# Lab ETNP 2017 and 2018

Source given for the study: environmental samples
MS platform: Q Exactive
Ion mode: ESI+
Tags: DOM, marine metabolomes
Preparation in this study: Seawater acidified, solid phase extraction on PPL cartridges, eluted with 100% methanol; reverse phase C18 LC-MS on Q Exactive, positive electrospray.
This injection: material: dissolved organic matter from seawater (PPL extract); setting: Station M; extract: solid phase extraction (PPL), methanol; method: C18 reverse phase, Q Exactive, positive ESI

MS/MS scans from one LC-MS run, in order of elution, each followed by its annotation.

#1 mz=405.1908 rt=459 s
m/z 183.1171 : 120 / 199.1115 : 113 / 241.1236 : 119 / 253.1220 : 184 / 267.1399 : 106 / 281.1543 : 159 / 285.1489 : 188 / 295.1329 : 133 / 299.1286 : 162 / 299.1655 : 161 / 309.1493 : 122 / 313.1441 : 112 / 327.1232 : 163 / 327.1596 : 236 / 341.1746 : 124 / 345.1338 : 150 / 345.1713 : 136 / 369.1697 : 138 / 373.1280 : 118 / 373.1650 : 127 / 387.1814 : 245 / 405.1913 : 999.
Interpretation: C22H29O7+; most likely C22H28O7 as [M+H]+. No structure assigned. (p = 0.84)

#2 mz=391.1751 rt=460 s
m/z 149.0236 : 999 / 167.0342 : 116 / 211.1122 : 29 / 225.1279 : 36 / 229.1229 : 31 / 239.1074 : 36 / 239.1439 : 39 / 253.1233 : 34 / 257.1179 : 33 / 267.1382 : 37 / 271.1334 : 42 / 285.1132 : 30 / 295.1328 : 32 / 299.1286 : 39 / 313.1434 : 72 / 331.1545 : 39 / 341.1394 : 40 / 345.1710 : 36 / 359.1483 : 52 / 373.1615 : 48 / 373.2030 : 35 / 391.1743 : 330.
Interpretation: C21H27O7+; most likely C21H26O7 as [M+H]+. No structure assigned. (p = 0.79)

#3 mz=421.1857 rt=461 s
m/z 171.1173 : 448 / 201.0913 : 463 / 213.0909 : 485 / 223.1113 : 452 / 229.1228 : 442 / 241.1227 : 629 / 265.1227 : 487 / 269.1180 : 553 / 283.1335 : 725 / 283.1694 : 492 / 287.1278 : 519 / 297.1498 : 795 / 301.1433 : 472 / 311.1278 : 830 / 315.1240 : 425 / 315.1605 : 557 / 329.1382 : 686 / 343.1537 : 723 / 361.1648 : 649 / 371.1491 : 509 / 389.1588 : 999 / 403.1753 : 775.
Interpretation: Unknown.

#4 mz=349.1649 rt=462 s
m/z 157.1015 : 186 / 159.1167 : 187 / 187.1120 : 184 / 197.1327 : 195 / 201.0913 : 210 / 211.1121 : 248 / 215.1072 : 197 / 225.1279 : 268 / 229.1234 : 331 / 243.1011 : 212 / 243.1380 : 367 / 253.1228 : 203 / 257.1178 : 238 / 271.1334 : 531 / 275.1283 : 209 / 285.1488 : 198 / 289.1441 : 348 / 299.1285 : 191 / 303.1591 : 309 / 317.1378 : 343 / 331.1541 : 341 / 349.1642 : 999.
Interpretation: C19H25O6+; most likely C19H24O6 as [M+H]+. No structure assigned. (p = 0.71)

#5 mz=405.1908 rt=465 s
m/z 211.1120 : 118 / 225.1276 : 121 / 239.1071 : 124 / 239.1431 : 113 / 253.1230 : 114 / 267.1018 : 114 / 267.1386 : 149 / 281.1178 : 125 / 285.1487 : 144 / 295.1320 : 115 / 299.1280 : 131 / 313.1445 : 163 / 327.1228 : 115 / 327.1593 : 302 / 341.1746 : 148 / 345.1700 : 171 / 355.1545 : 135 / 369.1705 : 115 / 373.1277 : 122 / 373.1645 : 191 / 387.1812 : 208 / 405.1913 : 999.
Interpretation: C22H29O7+; most likely C22H28O7 as [M+H]+. No structure assigned. (p = 0.84)

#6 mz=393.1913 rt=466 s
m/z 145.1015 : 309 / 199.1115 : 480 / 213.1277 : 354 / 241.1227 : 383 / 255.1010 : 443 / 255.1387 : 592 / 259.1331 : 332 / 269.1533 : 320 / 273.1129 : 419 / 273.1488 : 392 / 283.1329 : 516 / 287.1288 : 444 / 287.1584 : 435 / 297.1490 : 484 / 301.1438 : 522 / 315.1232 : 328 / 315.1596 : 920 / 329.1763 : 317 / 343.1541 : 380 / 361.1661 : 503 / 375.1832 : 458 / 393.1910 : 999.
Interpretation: C21H29O7+; most likely C21H28O7 as [M+H]+. No structure assigned. (p = 0.87)

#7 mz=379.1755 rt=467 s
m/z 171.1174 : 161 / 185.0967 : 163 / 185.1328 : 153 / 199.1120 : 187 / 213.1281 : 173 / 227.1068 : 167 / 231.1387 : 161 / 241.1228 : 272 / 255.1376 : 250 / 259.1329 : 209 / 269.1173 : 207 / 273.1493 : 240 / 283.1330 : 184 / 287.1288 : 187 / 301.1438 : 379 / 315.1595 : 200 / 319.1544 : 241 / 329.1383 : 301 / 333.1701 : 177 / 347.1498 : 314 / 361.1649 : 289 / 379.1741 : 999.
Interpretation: C20H27O7+; most likely C20H26O7 as [M+H]+. No structure assigned. (p = 0.85)

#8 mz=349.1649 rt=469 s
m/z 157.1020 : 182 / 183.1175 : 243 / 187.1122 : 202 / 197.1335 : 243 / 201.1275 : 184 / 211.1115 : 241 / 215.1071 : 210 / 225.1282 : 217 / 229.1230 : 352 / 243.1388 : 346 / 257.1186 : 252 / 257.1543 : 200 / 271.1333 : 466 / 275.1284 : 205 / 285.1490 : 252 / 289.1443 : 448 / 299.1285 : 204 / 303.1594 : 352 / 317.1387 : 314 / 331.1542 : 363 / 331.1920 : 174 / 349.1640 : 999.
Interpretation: The ion is C19H25O6+. (p = 1.00)

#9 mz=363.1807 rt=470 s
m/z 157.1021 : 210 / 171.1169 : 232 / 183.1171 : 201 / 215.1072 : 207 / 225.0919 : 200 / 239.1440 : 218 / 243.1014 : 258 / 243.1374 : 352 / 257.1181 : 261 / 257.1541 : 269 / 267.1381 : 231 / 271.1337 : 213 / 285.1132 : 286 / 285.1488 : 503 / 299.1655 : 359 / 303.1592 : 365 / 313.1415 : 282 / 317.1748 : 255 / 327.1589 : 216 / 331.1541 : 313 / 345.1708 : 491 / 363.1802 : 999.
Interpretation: C20H27O6+; most likely C20H26O6 as [M+H]+. No structure assigned. (p = 0.90)

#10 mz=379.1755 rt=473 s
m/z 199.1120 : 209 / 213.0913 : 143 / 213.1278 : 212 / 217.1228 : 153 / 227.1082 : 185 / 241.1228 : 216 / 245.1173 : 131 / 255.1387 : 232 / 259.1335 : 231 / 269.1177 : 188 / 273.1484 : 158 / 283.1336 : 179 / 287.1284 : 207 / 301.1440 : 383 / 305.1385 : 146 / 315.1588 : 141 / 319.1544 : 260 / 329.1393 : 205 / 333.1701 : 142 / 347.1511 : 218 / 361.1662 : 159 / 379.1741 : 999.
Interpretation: C20H27O7+; most likely C20H26O7 as [M+H]+. No structure assigned. (p = 0.92).
Ranked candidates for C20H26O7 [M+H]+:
- COC(=O)CC1OC(=O)C=C2C3(C)CCCC(C)(C(C)=O)C3C(O)C3OC213, p=0.10
- COC1C2OC(=O)C(C2C(C)C)C2C3OC3C3(CC(C(C)=O)C(=O)O3)C12C (in silico), p=0.03
- not listed, p=0.87

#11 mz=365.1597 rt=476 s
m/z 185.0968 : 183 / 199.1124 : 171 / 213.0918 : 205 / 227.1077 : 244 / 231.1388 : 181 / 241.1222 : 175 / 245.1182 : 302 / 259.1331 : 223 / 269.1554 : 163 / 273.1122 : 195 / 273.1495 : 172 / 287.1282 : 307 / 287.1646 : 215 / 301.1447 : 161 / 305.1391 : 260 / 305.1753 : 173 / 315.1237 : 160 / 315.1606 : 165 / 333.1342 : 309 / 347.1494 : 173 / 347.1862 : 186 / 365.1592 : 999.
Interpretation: C19H25O7+; most likely C19H24O7 as [M+H]+. No structure assigned. (p = 0.82)

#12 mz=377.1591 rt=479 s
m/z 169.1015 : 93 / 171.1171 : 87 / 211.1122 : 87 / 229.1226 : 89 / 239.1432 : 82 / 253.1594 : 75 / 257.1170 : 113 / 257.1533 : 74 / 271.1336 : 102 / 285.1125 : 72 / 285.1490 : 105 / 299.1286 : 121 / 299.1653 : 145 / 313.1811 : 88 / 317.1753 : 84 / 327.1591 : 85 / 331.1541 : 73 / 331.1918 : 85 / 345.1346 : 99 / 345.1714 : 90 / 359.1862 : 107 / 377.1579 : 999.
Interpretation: The ion is C20H25O7+. (p = 1.00)

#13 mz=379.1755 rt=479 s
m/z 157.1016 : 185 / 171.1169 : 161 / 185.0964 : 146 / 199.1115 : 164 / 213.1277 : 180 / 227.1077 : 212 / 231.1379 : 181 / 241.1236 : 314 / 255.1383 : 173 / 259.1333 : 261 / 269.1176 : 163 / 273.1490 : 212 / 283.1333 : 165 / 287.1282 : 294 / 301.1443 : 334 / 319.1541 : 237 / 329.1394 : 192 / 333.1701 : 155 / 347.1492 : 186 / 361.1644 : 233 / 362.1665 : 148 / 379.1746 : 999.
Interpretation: C20H27O7+; most likely C20H26O7 as [M+H]+. No structure assigned. (p = 0.94)

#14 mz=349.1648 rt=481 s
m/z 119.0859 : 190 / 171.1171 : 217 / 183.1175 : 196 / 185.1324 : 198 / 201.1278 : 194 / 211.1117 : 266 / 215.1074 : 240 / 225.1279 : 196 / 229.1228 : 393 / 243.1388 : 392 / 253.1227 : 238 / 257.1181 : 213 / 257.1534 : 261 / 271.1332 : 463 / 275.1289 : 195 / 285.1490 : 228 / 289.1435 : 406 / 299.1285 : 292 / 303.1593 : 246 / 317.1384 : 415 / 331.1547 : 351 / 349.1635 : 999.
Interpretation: The ion is C19H25O6+. (p = 1.00)

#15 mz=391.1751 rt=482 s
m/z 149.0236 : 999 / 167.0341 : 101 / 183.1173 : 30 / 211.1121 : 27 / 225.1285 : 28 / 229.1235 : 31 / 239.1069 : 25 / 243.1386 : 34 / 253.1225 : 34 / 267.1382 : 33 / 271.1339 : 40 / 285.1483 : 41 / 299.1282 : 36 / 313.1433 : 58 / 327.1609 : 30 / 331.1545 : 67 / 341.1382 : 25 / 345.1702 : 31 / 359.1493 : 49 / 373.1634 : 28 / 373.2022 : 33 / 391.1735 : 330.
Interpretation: The ion is C21H27O7+. (p = 1.00)

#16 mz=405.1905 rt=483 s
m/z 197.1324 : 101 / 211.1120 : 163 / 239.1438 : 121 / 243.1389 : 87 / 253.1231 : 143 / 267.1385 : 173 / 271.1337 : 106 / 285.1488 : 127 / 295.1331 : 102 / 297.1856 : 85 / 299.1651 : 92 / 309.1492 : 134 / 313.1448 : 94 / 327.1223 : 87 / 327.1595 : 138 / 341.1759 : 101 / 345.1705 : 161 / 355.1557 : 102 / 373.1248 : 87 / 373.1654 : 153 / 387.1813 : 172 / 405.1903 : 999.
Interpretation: C22H29O7+; most likely C22H28O7 as [M+H]+. No structure assigned. (p = 0.88)

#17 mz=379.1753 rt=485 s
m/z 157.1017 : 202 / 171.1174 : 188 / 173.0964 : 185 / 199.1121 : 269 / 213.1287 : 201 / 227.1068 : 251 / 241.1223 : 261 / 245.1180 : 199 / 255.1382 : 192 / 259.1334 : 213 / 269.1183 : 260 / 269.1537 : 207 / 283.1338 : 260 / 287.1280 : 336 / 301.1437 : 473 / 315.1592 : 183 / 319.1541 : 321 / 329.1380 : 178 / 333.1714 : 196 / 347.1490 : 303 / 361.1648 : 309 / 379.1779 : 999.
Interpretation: C20H27O7+; most likely C20H26O7 as [M+H]+. No structure assigned. (p = 0.86)

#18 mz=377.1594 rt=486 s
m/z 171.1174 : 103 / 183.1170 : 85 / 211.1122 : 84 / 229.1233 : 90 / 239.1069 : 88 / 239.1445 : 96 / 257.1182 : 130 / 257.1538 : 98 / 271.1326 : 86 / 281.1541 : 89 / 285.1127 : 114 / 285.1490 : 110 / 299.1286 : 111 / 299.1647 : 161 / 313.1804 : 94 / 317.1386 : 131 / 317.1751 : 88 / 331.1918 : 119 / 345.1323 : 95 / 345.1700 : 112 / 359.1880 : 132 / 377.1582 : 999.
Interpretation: The ion is C20H25O7+. (p = 1.00)

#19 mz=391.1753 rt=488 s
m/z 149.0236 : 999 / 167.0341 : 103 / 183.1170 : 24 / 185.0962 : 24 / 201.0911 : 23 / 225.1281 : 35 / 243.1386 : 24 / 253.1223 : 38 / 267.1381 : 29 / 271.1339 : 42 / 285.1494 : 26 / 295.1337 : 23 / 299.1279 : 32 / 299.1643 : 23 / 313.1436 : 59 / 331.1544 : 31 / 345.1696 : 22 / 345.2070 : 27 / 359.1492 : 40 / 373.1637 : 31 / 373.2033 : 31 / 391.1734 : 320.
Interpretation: C21H27O7+; most likely C21H26O7 as [M+H]+. No structure assigned. (p = 0.78)

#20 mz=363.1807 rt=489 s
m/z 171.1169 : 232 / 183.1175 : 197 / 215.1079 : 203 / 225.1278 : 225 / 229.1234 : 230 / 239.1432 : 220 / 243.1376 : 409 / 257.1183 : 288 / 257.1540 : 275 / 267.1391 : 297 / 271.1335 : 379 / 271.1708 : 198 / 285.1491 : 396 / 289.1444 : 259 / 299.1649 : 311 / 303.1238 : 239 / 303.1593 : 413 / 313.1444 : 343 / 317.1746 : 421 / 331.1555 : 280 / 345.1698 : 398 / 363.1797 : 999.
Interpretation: C20H27O6+; most likely C20H26O6 as [M+H]+. No structure assigned. (p = 0.91)

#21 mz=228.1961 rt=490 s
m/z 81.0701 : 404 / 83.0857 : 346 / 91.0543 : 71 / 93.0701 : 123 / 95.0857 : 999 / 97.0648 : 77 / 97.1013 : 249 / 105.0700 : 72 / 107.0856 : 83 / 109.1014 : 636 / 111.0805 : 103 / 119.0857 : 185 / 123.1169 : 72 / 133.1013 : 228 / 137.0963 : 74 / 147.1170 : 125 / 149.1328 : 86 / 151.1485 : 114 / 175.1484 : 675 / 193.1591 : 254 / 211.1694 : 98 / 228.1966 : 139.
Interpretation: The ion is C13H26NO2+. (p = 1.00)

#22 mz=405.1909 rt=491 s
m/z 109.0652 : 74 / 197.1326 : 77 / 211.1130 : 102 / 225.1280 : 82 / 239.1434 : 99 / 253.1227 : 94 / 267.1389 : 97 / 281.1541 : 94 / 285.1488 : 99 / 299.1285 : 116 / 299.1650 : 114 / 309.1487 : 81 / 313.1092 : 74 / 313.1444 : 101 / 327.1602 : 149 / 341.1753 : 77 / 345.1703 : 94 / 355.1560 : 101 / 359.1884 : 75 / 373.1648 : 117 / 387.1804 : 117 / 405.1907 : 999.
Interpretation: C22H29O7+; most likely C22H28O7 as [M+H]+. No structure assigned. (p = 0.86)

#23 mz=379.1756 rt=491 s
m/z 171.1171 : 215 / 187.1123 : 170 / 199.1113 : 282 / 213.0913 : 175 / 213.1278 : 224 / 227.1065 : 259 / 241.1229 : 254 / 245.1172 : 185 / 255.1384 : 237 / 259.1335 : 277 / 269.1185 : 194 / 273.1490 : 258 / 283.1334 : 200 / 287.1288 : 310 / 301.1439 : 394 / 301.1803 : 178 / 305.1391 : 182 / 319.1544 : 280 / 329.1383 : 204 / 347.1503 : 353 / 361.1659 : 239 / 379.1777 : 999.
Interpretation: C20H27O7+; most likely C20H26O7 as [M+H]+. No structure assigned. (p = 0.74)

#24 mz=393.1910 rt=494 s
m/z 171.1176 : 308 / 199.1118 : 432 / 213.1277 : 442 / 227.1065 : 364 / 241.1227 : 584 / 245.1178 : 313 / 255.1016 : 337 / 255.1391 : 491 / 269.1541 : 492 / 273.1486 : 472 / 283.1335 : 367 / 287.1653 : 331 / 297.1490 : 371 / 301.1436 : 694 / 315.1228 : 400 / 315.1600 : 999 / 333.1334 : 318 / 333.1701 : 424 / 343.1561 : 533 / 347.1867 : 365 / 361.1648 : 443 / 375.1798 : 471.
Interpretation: Not annotated.

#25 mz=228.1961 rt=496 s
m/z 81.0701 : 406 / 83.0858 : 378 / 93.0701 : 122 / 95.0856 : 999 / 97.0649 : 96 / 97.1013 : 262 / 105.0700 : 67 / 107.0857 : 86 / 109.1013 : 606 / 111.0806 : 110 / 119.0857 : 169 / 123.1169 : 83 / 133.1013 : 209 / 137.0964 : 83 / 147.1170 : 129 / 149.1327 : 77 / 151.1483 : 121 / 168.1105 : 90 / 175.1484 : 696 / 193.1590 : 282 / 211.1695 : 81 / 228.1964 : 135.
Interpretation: The ion is C13H26NO2+. Likely class: Fatty Acyls. (p = 1.00)
